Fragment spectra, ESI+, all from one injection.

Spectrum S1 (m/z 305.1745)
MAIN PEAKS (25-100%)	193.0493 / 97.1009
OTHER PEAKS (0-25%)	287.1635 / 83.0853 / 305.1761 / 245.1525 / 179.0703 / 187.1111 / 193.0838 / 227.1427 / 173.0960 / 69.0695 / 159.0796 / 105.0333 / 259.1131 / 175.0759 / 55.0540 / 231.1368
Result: Composition C18H25O4+; not identified further. Eluted at 16.4 min.
Fragment ions: 69.0695 = C5H9+; 83.0853 = C6H11+; 97.1009 = C7H13+; 105.0333 = C7H5O+; 159.0796 = C11H11O+; 173.0960 = C12H13O+; 179.0703 = C10H11O3+; 187.1111 = C13H15O+; 193.0493 = C10H9O4+; 227.1427 = C16H19O+ loss of C2H6O3; 245.1525 = C16H21O2+ loss of C2H4O2; 287.1635 = C18H23O3+ loss of H2O; 305.1761 = C18H25O4+ (precursor)

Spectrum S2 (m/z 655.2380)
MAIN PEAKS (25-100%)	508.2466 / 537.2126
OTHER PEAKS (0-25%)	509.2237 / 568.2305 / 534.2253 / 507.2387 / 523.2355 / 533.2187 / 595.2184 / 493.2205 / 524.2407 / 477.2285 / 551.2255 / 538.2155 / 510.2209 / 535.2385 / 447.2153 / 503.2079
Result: Unassigned. Eluted at 16.4 min.

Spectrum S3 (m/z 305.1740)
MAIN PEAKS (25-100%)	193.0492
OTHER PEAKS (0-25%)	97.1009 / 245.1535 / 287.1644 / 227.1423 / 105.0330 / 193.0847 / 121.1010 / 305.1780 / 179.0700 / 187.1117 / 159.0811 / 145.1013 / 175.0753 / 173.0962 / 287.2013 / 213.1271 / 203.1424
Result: Composition C18H25O4+; not identified further. Eluted at 16.5 min.
Fragment ions: 97.1009 = C7H13+; 105.0330 = C7H5O+; 121.1010 = C9H13+; 145.1013 = C11H13+; 159.0811 = C11H11O+; 173.0962 = C12H13O+; 175.0753 = C11H11O2+; 179.0700 = C10H11O3+; 187.1117 = C13H15O+; 193.0492 = C10H9O4+; 193.0847 = C11H13O3+; 203.1424 = C14H19O+; 213.1271 = C15H17O+ loss of C3H8O3; 227.1423 = C16H19O+ loss of C2H6O3; 245.1535 = C16H21O2+ loss of C2H4O2; 287.1644 = C18H23O3+ loss of H2O

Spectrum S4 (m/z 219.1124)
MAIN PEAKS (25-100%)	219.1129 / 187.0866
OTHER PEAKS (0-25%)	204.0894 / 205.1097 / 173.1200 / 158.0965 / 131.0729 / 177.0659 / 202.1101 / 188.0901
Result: C12H15N2O2+; most likely C12H14N2O2 as [M+H]+. No structure assigned. Eluted at 16.5 min.
Fragment ions: 131.0729 = C9H9N+•; 158.0965 = C11H12N+ loss of CH3NO2; 177.0659 = C9H9N2O2+ loss of C3H6; 187.0866 = C11H11N2O+ loss of CH4O; 204.0894 = C11H12N2O2+•; 219.1129 = C12H15N2O2+ (precursor)
Possible structures for C12H14N2O2 [M+H]+ (probability): 2,2,4-trimethyl-6-nitro-1H-quinoline, CC1=CC(C)(C)Nc2ccc([N+](=O)[O-])cc21, p=0.31; 2,2,4-trimethyl-7-nitro-1H-quinoline, CC1=CC(C)(C)Nc2cc([N+](=O)[O-])ccc21, p=0.21; 1,3,3-trimethyl-2-methylidene-5-nitroindole, C=C1N(C)c2ccc([N+](=O)[O-])cc2C1(C)C, p=0.06; something else, p=0.42

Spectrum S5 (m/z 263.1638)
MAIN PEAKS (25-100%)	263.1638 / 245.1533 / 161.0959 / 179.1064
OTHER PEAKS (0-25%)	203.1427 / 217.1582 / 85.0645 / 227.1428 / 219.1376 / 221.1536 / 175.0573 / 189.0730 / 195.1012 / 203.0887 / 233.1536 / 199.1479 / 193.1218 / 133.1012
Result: Composition C16H23O3+; not identified further. Eluted at 16.6 min.
Fragment ions: 85.0645 = C5H9O+; 133.1012 = C10H13+; 161.0959 = C11H13O+; 179.1064 = C11H15O2+ loss of C5H8O; 193.1218 = C12H17O2+ loss of C4H6O; 195.1012 = C11H15O3+ loss of C5H8; 199.1479 = C15H19+ loss of CH2O2 + H2O; 203.1427 = C14H19O+ loss of C2H4O2; 217.1582 = C15H21O+ loss of CH2O2; 219.1376 = C14H19O2+ loss of C2H4O; 221.1536 = C14H21O2+ loss of C2H2O; 227.1428 = C16H19O+ loss of 2 H2O; 233.1536 = C15H21O2+ loss of CH2O; 245.1533 = C16H21O2+ loss of H2O; 263.1638 = C16H23O3+ (precursor)

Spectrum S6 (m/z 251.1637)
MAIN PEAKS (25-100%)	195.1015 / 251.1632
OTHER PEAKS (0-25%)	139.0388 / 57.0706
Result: Composition C15H23O3+; not identified further. Eluted at 16.7 min.
Fragment ions: 57.0706 = C4H9+; 139.0388 = C7H7O3+; 195.1015 = C11H15O3+ loss of C4H8; 251.1632 = C15H23O3+ (precursor)

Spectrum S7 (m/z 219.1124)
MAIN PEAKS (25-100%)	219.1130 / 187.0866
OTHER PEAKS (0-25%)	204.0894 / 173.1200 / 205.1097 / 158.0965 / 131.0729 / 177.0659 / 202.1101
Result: C12H15N2O2+; most likely C12H14N2O2 as [M+H]+. No structure assigned. Eluted at 16.7 min.
Fragment ions: 158.0965 = C11H12N+ loss of CH3NO2; 177.0659 = C9H9N2O2+ loss of C3H6; 187.0866 = C11H11N2O+ loss of CH4O; 204.0894 = C11H12N2O2+•; 219.1130 = C12H15N2O2+ (precursor)
Possible structures for C12H14N2O2 [M+H]+ (probability): 2,2,4-trimethyl-6-nitro-1H-quinoline, CC1=CC(C)(C)Nc2ccc([N+](=O)[O-])cc21, p=0.31; 2,2,4-trimethyl-7-nitro-1H-quinoline, CC1=CC(C)(C)Nc2cc([N+](=O)[O-])ccc21, p=0.21; 1,3,3-trimethyl-2-methylidene-5-nitroindole, C=C1N(C)c2ccc([N+](=O)[O-])cc2C1(C)C, p=0.06; something else, p=0.42

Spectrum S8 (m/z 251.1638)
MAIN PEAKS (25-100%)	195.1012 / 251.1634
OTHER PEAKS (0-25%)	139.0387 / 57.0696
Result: Composition C15H23O3+; not identified further. Eluted at 16.7 min.
Fragment ions: 57.0696 = C4H9+; 139.0387 = C7H7O3+; 195.1012 = C11H15O3+ loss of C4H8; 251.1634 = C15H23O3+ (precursor)

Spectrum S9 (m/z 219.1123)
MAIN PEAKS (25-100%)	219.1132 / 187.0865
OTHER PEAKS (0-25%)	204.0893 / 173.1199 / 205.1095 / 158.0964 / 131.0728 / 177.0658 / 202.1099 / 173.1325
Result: C12H15N2O2+; most likely C12H14N2O2 as [M+H]+. No structure assigned. Eluted at 16.7 min.
Fragment ions: 158.0964 = C11H12N+ loss of CH3NO2; 177.0658 = C9H9N2O2+ loss of C3H6; 187.0865 = C11H11N2O+ loss of CH4O; 204.0893 = C11H12N2O2+•; 219.1132 = C12H15N2O2+ (precursor)
Possible structures for C12H14N2O2 [M+H]+ (probability): 2,2,4-trimethyl-6-nitro-1H-quinoline, CC1=CC(C)(C)Nc2ccc([N+](=O)[O-])cc21, p=0.31; 2,2,4-trimethyl-7-nitro-1H-quinoline, CC1=CC(C)(C)Nc2cc([N+](=O)[O-])ccc21, p=0.21; 1,3,3-trimethyl-2-methylidene-5-nitroindole, C=C1N(C)c2ccc([N+](=O)[O-])cc2C1(C)C, p=0.06; something else, p=0.42

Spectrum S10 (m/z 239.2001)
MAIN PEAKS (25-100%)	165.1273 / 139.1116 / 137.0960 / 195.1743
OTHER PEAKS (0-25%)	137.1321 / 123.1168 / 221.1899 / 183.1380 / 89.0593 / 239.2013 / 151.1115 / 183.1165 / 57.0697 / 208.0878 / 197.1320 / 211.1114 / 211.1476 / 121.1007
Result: Composition C15H27O2+; not identified further. Eluted at 16.8 min.
Fragment ions: 57.0697 = C4H9+; 121.1007 = C9H13+; 123.1168 = C9H15+; 137.0960 = C9H13O+; 137.1321 = C10H17+; 139.1116 = C9H15O+; 151.1115 = C10H15O+ loss of C5H12O; 165.1273 = C11H17O+ loss of C4H10O; 183.1380 = C11H19O2+ loss of C4H8; 195.1743 = C13H23O+ loss of C2H4O; 221.1899 = C15H25O+ loss of H2O; 239.2013 = C15H27O2+ (precursor)

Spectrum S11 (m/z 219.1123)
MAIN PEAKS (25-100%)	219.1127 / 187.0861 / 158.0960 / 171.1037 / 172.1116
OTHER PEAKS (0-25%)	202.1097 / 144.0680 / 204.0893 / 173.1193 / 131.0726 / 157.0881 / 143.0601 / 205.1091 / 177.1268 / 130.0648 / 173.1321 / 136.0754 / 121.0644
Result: C12H15N2O2+; most likely C12H14N2O2 as [M+H]+. No structure assigned. Eluted at 16.8 min.
Fragment ions: 121.0644 = C8H9O+ loss of C4H6N2O; 130.0648 = C9H8N+ loss of C3H7NO2; 131.0726 = C9H9N+•; 136.0754 = C8H10NO+ loss of C4H5NO; 143.0601 = C9H7N2+ loss of C3H8O2; 144.0680 = C9H8N2+•; 157.0881 = C11H11N+•; 158.0960 = C11H12N+ loss of CH3NO2; 187.0861 = C11H11N2O+ loss of CH4O; 202.1097 = C12H14N2O+•; 204.0893 = C11H12N2O2+•; 219.1127 = C12H15N2O2+ (precursor)

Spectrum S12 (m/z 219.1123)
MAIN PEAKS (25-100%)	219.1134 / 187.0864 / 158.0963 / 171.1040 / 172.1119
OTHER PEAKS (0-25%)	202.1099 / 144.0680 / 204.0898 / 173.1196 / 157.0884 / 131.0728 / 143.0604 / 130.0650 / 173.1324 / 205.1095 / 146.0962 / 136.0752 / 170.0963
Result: C12H15N2O2+; most likely C12H14N2O2 as [M+H]+. No structure assigned. Eluted at 16.8 min.
Fragment ions: 130.0650 = C9H8N+ loss of C3H7NO2; 131.0728 = C9H9N+•; 136.0752 = C8H10NO+ loss of C4H5NO; 143.0604 = C9H7N2+ loss of C3H8O2; 144.0680 = C9H8N2+•; 146.0962 = C10H12N+ loss of C2H3NO2; 157.0884 = C11H11N+•; 158.0963 = C11H12N+ loss of CH3NO2; 187.0864 = C11H11N2O+ loss of CH4O; 202.1099 = C12H14N2O+•; 204.0898 = C11H12N2O2+•; 219.1134 = C12H15N2O2+ (precursor)

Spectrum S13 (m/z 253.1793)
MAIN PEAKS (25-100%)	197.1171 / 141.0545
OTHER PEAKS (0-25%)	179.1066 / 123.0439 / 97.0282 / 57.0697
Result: Composition C15H25O3+; not identified further. Eluted at 16.9 min.
Fragment ions: 97.0282 = C5H5O2+; 123.0439 = C7H7O2+; 141.0545 = C7H9O3+; 179.1066 = C11H15O2+ loss of C4H10O; 197.1171 = C11H17O3+ loss of C4H8

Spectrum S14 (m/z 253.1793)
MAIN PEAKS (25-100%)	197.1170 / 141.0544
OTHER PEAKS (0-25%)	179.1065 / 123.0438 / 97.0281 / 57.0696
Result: C15H25O3+; most likely C15H24O3 as [M+H]+. No structure assigned. Eluted at 17.0 min.
Fragment ions: 97.0281 = C5H5O2+; 123.0438 = C7H7O2+; 141.0544 = C7H9O3+; 179.1065 = C11H15O2+ loss of C4H10O; 197.1170 = C11H17O3+ loss of C4H8
Possible structures for C15H24O3 [M+H]+ (probability): 5,7-ditert-butyl-8-oxabicyclo[3.2.1]octane-3,6-dione, CC(C)(C)C1C(=O)C2(C(C)(C)C)CC(=O)CC1O2, p=0.09; CC(C)(C)CC(=O)C=CC=CC(=O)OC(C)(C)C (in silico), p=0.04; something else, p=0.87

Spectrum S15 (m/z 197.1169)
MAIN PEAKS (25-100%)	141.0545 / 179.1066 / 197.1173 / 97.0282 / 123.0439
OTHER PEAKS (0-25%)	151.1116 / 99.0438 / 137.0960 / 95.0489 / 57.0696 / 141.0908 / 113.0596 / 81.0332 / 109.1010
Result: Composition C11H17O3+; not identified further. Eluted at 17.0 min.
Fragment ions: 57.0696 = C4H9+; 81.0332 = C5H5O+; 95.0489 = C6H7O+; 97.0282 = C5H5O2+; 99.0438 = C5H7O2+ loss of C6H10O; 113.0596 = C6H9O2+ loss of C5H8O; 123.0439 = C7H7O2+ loss of C4H10O; 137.0960 = C9H13O+ loss of C2H4O2; 141.0545 = C7H9O3+ loss of C4H8; 141.0908 = C8H13O2+ loss of C3H4O; 151.1116 = C10H15O+ loss of CH2O2; 179.1066 = C11H15O2+ loss of H2O; 197.1173 = C11H17O3+ (precursor)

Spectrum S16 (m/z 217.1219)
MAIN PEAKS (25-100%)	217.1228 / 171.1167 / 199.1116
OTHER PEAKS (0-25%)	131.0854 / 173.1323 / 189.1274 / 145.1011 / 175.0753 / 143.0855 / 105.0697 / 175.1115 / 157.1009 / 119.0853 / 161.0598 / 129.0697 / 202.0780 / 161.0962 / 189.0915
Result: Composition C14H17O2+; not identified further. Eluted at 17.0 min.
Fragment ions: 105.0697 = C8H9+; 119.0853 = C9H11+ loss of C5H6O2; 129.0697 = C10H9+ loss of C4H8O2; 131.0854 = C10H11+ loss of C4H6O2; 143.0855 = C11H11+ loss of C3H6O2; 145.1011 = C11H13+ loss of C3H4O2; 157.1009 = C12H13+ loss of C2H4O2; 161.0598 = C10H9O2+ loss of C4H8; 161.0962 = C11H13O+ loss of C3H4O; 171.1167 = C13H15+ loss of CH2O2; 173.1323 = C13H17+ loss of CO2; 175.0753 = C11H11O2+ loss of C3H6; 175.1115 = C12H15O+ loss of C2H2O; 189.0915 = C12H13O2+ loss of C2H4; 189.1274 = C13H17O+ loss of CO; 199.1116 = C14H15O+ loss of H2O; 217.1228 = C14H17O2+ (precursor)

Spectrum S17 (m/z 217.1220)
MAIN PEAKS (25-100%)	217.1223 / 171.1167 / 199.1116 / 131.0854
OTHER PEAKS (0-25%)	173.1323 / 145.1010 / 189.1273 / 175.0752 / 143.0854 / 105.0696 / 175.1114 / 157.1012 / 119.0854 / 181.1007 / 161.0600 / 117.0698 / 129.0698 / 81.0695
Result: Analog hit: parthenolide | C=C1C(=O)OC2C1CCC(C)=CCCC1(C)OC21 | [M+H-H2O]+ | delta -14.0157 | -CH2. Ion formula C14H17O2+. Treat the relationship as a lead only. Eluted at 17.0 min.
Fragment ions: 81.0695 = C6H9+; 105.0696 = C8H9+; 117.0698 = C9H9+; 119.0854 = C9H11+ loss of C5H6O2; 129.0698 = C10H9+ loss of C4H8O2; 131.0854 = C10H11+ loss of C4H6O2; 143.0854 = C11H11+ loss of C3H6O2; 145.1010 = C11H13+ loss of C3H4O2; 157.1012 = C12H13+ loss of C2H4O2; 161.0600 = C10H9O2+ loss of C4H8; 171.1167 = C13H15+ loss of CH2O2; 173.1323 = C13H17+ loss of CO2; 175.0752 = C11H11O2+ loss of C3H6; 175.1114 = C12H15O+ loss of C2H2O; 181.1007 = C14H13+ loss of 2 H2O; 189.1273 = C13H17O+ loss of CO; 199.1116 = C14H15O+ loss of H2O; 217.1223 = C14H17O2+ (precursor)

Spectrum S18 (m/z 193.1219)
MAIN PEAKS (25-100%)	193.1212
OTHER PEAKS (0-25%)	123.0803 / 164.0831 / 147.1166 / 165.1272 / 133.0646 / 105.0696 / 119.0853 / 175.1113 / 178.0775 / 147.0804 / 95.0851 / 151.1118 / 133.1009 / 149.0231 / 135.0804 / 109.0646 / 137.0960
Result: Composition C12H17O2+; not identified further. Eluted at 17.1 min.
Fragment ions: 95.0851 = C7H11+ loss of C5H6O2; 105.0696 = C8H9+ loss of C4H8O2; 109.0646 = C7H9O+ loss of C5H8O; 119.0853 = C9H11+ loss of C3H6O2; 123.0803 = C8H11O+ loss of C4H6O; 133.0646 = C9H9O+ loss of C3H8O; 133.1009 = C10H13+ loss of C2H4O2; 135.0804 = C9H11O+ loss of C3H6O; 137.0960 = C9H13O+ loss of C3H4O; 147.0804 = C10H11O+ loss of C2H6O; 147.1166 = C11H15+ loss of CH2O2; 151.1118 = C10H15O+ loss of C2H2O; 164.0831 = C10H12O2+•; 165.1272 = C11H17O+ loss of CO; 175.1113 = C12H15O+ loss of H2O; 193.1212 = C12H17O2+ (precursor)

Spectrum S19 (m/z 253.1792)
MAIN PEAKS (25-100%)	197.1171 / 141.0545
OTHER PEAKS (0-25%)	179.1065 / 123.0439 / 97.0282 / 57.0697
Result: C15H25O3+; most likely C15H24O3 as [M+H]+. No structure assigned. Eluted at 17.1 min.
Fragment ions: 97.0282 = C5H5O2+; 123.0439 = C7H7O2+; 141.0545 = C7H9O3+; 179.1065 = C11H15O2+ loss of C4H10O; 197.1171 = C11H17O3+ loss of C4H8
Possible structures for C15H24O3 [M+H]+ (probability): 5,7-ditert-butyl-8-oxabicyclo[3.2.1]octane-3,6-dione, CC(C)(C)C1C(=O)C2(C(C)(C)C)CC(=O)CC1O2, p=0.09; CC(C)(C)CC(=O)C=CC=CC(=O)OC(C)(C)C (in silico), p=0.04; something else, p=0.87

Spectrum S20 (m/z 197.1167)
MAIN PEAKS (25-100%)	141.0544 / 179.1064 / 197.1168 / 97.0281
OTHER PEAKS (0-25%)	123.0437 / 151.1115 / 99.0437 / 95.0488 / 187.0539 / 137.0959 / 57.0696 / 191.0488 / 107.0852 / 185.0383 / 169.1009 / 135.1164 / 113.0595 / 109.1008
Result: Composition C11H17O3+; not identified further. Eluted at 17.1 min.
Fragment ions: 57.0696 = C4H9+; 95.0488 = C6H7O+; 97.0281 = C5H5O2+; 99.0437 = C5H7O2+ loss of C6H10O; 107.0852 = C8H11+ loss of C3H6O3; 113.0595 = C6H9O2+ loss of C5H8O; 123.0437 = C7H7O2+ loss of C4H10O; 135.1164 = C10H15+ loss of CH2O3; 137.0959 = C9H13O+ loss of C2H4O2; 141.0544 = C7H9O3+ loss of C4H8; 151.1115 = C10H15O+ loss of CH2O2; 179.1064 = C11H15O2+ loss of H2O; 197.1168 = C11H17O3+ (precursor)

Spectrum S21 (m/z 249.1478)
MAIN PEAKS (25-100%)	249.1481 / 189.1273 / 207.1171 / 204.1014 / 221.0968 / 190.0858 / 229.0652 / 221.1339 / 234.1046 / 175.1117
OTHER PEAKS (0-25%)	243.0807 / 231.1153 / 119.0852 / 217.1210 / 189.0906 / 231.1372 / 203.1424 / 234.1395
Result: C15H21O3+; most likely C15H20O3 as [M+H]+. No structure assigned. Eluted at 17.1 min.
Fragment ions: 119.0852 = C9H11+; 175.1117 = C12H15O+ loss of C3H6O2; 189.0906 = C12H13O2+ loss of C3H8O; 189.1273 = C13H17O+ loss of C2H4O2; 203.1424 = C14H19O+ loss of CH2O2; 217.1210 = C14H17O2+ loss of CH4O; 231.1372 = C15H19O2+ loss of H2O; 249.1481 = C15H21O3+ (precursor)

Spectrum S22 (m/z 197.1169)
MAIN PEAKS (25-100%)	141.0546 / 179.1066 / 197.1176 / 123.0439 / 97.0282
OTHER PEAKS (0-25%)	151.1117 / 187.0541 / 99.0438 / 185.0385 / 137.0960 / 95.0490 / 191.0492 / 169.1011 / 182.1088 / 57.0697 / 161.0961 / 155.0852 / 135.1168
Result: Composition C11H17O3+; not identified further. Eluted at 17.1 min.
Fragment ions: 57.0697 = C4H9+; 95.0490 = C6H7O+; 97.0282 = C5H5O2+; 99.0438 = C5H7O2+ loss of C6H10O; 123.0439 = C7H7O2+ loss of C4H10O; 135.1168 = C10H15+ loss of CH2O3; 137.0960 = C9H13O+ loss of C2H4O2; 141.0546 = C7H9O3+ loss of C4H8; 151.1117 = C10H15O+ loss of CH2O2; 161.0961 = C11H13O+ loss of 2 H2O; 179.1066 = C11H15O2+ loss of H2O; 197.1176 = C11H17O3+ (precursor)

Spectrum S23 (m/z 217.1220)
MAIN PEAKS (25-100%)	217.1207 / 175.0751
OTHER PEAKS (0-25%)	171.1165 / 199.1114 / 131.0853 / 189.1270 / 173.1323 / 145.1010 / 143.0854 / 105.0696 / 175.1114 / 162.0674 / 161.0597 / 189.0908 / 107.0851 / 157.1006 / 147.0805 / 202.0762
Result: Composition C14H17O2+; not identified further. Eluted at 17.2 min.
Fragment ions: 105.0696 = C8H9+; 107.0851 = C8H11+; 131.0853 = C10H11+ loss of C4H6O2; 143.0854 = C11H11+ loss of C3H6O2; 145.1010 = C11H13+ loss of C3H4O2; 147.0805 = C10H11O+ loss of C4H6O; 157.1006 = C12H13+ loss of C2H4O2; 161.0597 = C10H9O2+ loss of C4H8; 162.0674 = C10H10O2+•; 171.1165 = C13H15+ loss of CH2O2; 173.1323 = C13H17+ loss of CO2; 175.0751 = C11H11O2+ loss of C3H6; 175.1114 = C12H15O+ loss of C2H2O; 189.0908 = C12H13O2+ loss of C2H4; 189.1270 = C13H17O+ loss of CO; 199.1114 = C14H15O+ loss of H2O; 217.1207 = C14H17O2+ (precursor)

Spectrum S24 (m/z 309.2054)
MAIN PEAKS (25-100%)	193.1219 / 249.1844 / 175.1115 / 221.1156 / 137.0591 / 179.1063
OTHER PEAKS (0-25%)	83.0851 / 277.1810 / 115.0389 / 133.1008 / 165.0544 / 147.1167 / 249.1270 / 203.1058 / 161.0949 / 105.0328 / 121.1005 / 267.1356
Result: Composition C18H29O4+; not identified further. Eluted at 17.2 min.
Fragment ions: 83.0851 = C6H11+; 105.0328 = C7H5O+; 115.0389 = C5H7O3+; 121.1005 = C9H13+; 133.1008 = C10H13+; 137.0591 = C8H9O2+; 147.1167 = C11H15+; 161.0949 = C11H13O+; 165.0544 = C9H9O3+; 175.1115 = C12H15O+; 179.1063 = C11H15O2+; 193.1219 = C12H17O2+; 249.1844 = C16H25O2+ loss of C2H4O2

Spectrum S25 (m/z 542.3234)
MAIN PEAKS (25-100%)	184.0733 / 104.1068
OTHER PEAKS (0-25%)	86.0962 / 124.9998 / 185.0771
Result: Fragments are those of a lysophosphatidylcholine. Mass fits LPC 20:5, C28H48NO7P, as [M+H]+. Eluted at 17.2 min.
Fragment ions: 86.0962 = C5H12N+; 104.1068 = C5H14NO+; 124.9998 = C2H6O4P+; 184.0733 = C5H15NO4P+

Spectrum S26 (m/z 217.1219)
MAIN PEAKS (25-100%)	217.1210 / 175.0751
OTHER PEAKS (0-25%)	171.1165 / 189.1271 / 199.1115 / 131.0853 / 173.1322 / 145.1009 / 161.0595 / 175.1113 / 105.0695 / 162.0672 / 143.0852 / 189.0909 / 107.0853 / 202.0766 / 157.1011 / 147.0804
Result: Composition C14H17O2+; not identified further. Eluted at 17.2 min.
Fragment ions: 105.0695 = C8H9+; 107.0853 = C8H11+; 131.0853 = C10H11+ loss of C4H6O2; 143.0852 = C11H11+ loss of C3H6O2; 145.1009 = C11H13+ loss of C3H4O2; 147.0804 = C10H11O+ loss of C4H6O; 157.1011 = C12H13+ loss of C2H4O2; 161.0595 = C10H9O2+ loss of C4H8; 162.0672 = C10H10O2+•; 171.1165 = C13H15+ loss of CH2O2; 173.1322 = C13H17+ loss of CO2; 175.0751 = C11H11O2+ loss of C3H6; 175.1113 = C12H15O+ loss of C2H2O; 189.0909 = C12H13O2+ loss of C2H4; 189.1271 = C13H17O+ loss of CO; 199.1115 = C14H15O+ loss of H2O; 217.1210 = C14H17O2+ (precursor)

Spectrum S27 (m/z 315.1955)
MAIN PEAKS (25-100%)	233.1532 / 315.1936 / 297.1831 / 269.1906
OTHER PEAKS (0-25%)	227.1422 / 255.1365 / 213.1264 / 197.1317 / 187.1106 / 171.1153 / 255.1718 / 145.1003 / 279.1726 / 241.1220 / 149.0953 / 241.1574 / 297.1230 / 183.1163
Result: Composition C20H27O3+; not identified further. Eluted at 17.2 min.
Fragment ions: 145.1003 = C11H13+; 149.0953 = C10H13O+; 183.1163 = C14H15+; 187.1106 = C13H15O+; 197.1317 = C15H17+; 213.1264 = C15H17O+; 227.1422 = C16H19O+ loss of C4H8O2; 233.1532 = C15H21O2+ loss of C5H6O; 241.1220 = C16H17O2+ loss of C4H10O; 241.1574 = C17H21O+ loss of C3H6O2; 255.1365 = C17H19O2+ loss of C3H8O; 315.1936 = C20H27O3+ (precursor)

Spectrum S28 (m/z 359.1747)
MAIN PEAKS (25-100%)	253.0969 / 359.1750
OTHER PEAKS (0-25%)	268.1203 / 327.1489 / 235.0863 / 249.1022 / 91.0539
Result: C23H23N2O2+; most likely C23H22N2O2 as [M+H]+. No structure assigned. Eluted at 17.2 min.
Fragment ions: 235.0863 = C15H11N2O+; 249.1022 = C16H13N2O+; 253.0969 = C15H13N2O2+; 268.1203 = C16H16N2O2+•; 327.1489 = C22H19N2O+ loss of CH4O; 359.1750 = C23H23N2O2+ (precursor)

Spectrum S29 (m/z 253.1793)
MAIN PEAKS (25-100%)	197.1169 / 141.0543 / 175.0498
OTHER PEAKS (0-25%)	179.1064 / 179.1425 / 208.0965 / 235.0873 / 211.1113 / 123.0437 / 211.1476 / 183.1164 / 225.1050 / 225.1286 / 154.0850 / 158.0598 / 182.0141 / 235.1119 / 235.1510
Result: C15H25O3+; most likely C15H24O3 as [M+H]+. No structure assigned. Eluted at 17.2 min.
Fragment ions: 123.0437 = C7H7O2+; 141.0543 = C7H9O3+; 179.1064 = C11H15O2+ loss of C4H10O; 179.1425 = C12H19O+ loss of C3H6O2; 183.1164 = C14H15+ loss of CH10O3; 197.1169 = C11H17O3+ loss of C4H8

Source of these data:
Source given for the study: environmental samples
Mass spectrometer: Q Exactive
Study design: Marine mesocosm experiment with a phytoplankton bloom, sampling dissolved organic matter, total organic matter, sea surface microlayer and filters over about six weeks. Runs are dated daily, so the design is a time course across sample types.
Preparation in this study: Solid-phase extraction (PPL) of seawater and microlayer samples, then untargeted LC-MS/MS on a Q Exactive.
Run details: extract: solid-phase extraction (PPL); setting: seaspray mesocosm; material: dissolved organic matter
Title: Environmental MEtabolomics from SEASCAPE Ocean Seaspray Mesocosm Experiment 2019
